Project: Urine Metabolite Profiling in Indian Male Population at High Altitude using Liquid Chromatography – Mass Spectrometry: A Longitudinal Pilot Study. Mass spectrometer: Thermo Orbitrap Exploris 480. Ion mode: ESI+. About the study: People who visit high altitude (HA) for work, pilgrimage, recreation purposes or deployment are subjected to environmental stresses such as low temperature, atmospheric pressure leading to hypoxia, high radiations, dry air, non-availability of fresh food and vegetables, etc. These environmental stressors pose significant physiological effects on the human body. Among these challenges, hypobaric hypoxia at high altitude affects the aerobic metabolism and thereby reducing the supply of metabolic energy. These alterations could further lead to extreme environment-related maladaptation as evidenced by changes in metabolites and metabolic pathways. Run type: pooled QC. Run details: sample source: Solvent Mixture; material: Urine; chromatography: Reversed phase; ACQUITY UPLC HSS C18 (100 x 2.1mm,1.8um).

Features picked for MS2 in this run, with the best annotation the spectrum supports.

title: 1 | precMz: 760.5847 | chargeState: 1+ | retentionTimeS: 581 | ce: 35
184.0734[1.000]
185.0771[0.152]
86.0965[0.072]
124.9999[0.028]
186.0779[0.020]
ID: PC 34:1, C42H82NO8P, [M+H]+; phosphatidylcholine by its class-specific fragments.

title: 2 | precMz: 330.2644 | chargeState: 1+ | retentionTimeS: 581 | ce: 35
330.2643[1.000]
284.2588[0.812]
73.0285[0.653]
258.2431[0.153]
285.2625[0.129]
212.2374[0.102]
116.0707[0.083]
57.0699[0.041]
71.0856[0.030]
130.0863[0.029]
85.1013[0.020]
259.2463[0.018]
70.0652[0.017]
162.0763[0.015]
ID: Composition C18H36NO4+; not identified further. Likely class: Carboxylic acids and derivatives.

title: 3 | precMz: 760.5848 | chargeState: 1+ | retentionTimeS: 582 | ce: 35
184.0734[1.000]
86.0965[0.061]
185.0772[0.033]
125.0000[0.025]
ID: Ion C42H83NO8P+, likely [M+H]+ of C42H82NO8P; structure open. Likely class: Glycerophospholipids.

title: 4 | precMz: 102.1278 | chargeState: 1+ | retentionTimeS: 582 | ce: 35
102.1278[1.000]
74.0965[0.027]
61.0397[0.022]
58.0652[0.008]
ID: Composition C6H16N+; not identified further. May be an in-source fragment.

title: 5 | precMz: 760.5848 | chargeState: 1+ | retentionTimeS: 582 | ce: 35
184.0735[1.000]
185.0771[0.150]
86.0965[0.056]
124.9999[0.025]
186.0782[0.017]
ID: PC 34:1, C42H82NO8P, [M+H]+; phosphatidylcholine by its class-specific fragments.
